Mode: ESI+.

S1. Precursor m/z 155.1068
strong (>30%): 95.0860 [C7H11+] 71.0862 [C5H11+] 67.0549 [C5H7+] 85.0289 [C4H5O2+] 109.1015 [C8H13+] 71.0498 [C4H7O+] 55.0549 [C4H7+] 99.0808 [C6H11O+]
medium (5-30%): 55.9351 93.0703 [C7H9+] 146.9613 137.0960 [C9H13O+] 128.9508 81.0704 [C6H9+] 119.0855 [C9H11+] 127.1119 [C8H15O+] 69.0341 [C4H5O+] 155.1069 [C9H15O2+ precursor] 91.0547 [C7H7+] 81.0340 [C5H5O+] 95.0493 [C6H7O+] 57.0342 [C3H5O+] 99.0441 [C5H7O2+] 69.0706 [C5H9+] 90.9483 57.0707 [C4H9+] 113.0602 [C6H9O2+]
weak (<5%): 131.9742
-> Composition C9H15O2+; not identified further. Estimated probability 1.00. Eluted at 207 s.
Structure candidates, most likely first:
5-pentyl-3H-furan-2-one, CCCCCC1=CCC(=O)O1 as [M+H]+ 0.10
4-oxononanoic acid, CCCCCC(=O)CCC(=O)O as [M+H-H2O]+ 0.06
other 0.84

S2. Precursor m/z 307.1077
strong (>30%): 307.1077 [C18H15N2O3+ precursor] 247.0866 [C16H11N2O+]
medium (5-30%): 234.0787 [C15H10N2O+•] 289.0980 [C18H13N2O2+] 233.0712 [C15H9N2O+] 277.0961 261.1018 [C17H13N2O+] 276.0891 [C17H12N2O2+•] 248.0947 [C16H12N2O+•] 182.1177
weak (<5%): 271.0855 119.0855 223.2094 259.0871 [C17H11N2O+] 220.1006 69.0707 210.0151 86.0970 249.1026 [C16H13N2O+] 120.0811 94.0654 93.0705
-> C18H15N2O3+; most likely C18H14N2O3 as [M+H]+. No structure assigned. Estimated probability 0.93. Eluted at 201 s.

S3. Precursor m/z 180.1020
strong (>30%): 180.1020 [C10H14NO2+ precursor] 124.0759 [C7H10NO+] 57.0342 [C3H5O+]
medium (5-30%): 138.0550 [C7H8NO2+] 162.0916 [C10H12NO+]
weak (<5%): 108.0448 [C6H6NO+] 174.9850 134.0965 [C9H12N+] 106.0650
-> C10H14NO2+; most likely C10H13NO2 as [M+H]+. No structure assigned. Estimated probability 0.96. Eluted at 205 s.

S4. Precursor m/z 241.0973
strong (>30%): 211.0865 [C13H11N2O+] 241.0971 [C14H13N2O2+ precursor] 223.0863 [C14H11N2O+]
medium (5-30%): 185.0709 [C11H9N2O+] 221.0635 213.0652
weak (<5%): 169.0757
-> C14H13N2O2+; most likely C14H12N2O2 as [M+H]+. No structure assigned. Estimated probability 1.00. Eluted at 208 s.
Structure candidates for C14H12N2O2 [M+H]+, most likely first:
3-hydroxy-1-(9H-pyrido[3,4-b]indol-1-yl)propan-1-one, O=C(CCO)c1nccc2c1[nH]c1ccccc12 (in silico) 0.21
other 0.79

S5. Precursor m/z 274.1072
strong (>30%): 212.1068 [C14H14NO+] 182.0963 [C13H12N+]
medium (5-30%): 228.1017 [C14H14NO2+] 219.7607 238.1225 256.1328 219.7871 228.1395 210.1268 184.1115 [C13H14N+] 274.1109 [C15H16NO4+ precursor] 226.1222 210.0908 [C14H12NO+] 246.1472 200.1080 [C13H14NO+] 167.0853 [C13H11+] 83.0494 [C5H7O+] 260.3026 136.0759 [C8H10NO+] 248.7808
-> Composition C15H16NO4+; not identified further. Estimated probability 0.99. Eluted at 200 s.

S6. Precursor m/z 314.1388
strong (>30%): 177.0546 [C10H9O3+] 121.0653 [C8H9O+] 145.0286 [C9H5O2+]
medium (5-30%): 314.1379 [C18H20NO4+ precursor] 93.0704 [C7H9+]
weak (<5%): 91.0551
-> Composition C18H20NO4+; not identified further. Estimated probability 1.00. Eluted at 203 s.

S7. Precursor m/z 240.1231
strong (>30%): 182.1177 [C10H16NO2+] 136.1121 [C9H14N+] 194.1176 [C11H16NO2+] 198.1126 [C10H16NO3+]
medium (5-30%): 219.1993 80.0501 [C5H6N+] 126.0553 [C6H8NO2+] 138.0548 [C7H8NO2+] 69.0706 [C5H9+] 68.0500 [C4H6N+] 152.1067 [C9H14NO+] 222.1124 [C12H16NO3+] 146.0962 [C10H12N+] 148.1120 [C10H14N+] 94.0654 [C6H8N+] 219.1740 176.1071 [C11H14NO+] 108.0447 [C6H6NO+] 96.0447 [C5H6NO+]
weak (<5%): 240.1235 [C12H18NO4+ precursor] 68.0464 123.0107 154.0275
-> C12H18NO4+; most likely C12H17NO4 as [M+H]+. No structure assigned. Likely class: Carboxylic acids and derivatives. Estimated probability 0.97. Eluted at 202 s.
Structure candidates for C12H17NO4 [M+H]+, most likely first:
2-[2-(2-hydroxyacetyl)pyrrol-1-yl]-3-methylpentanoic acid, CCC(C)C(C(=O)O)n1cccc1C(=O)CO 0.12
other 0.88

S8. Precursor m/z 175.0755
strong (>30%): 129.0700 [C10H9+]
medium (5-30%): 157.0650 [C11H9O+] 131.0856 [C10H11+] 147.0805 [C10H11O+] 175.0755 [C11H11O2+ precursor] 91.0548 [C7H7+]
weak (<5%): 119.0857
-> Composition C11H11O2+; not identified further. Estimated probability 1.00. Eluted at 206 s.

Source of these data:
Organisms in the study include: Botrytis cinerea, Bacillus subtilis
Mass spectrometer: Q Exactive HF
Run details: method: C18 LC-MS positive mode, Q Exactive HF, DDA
Study: Botrytis-Bacillus - Interaction
Tags: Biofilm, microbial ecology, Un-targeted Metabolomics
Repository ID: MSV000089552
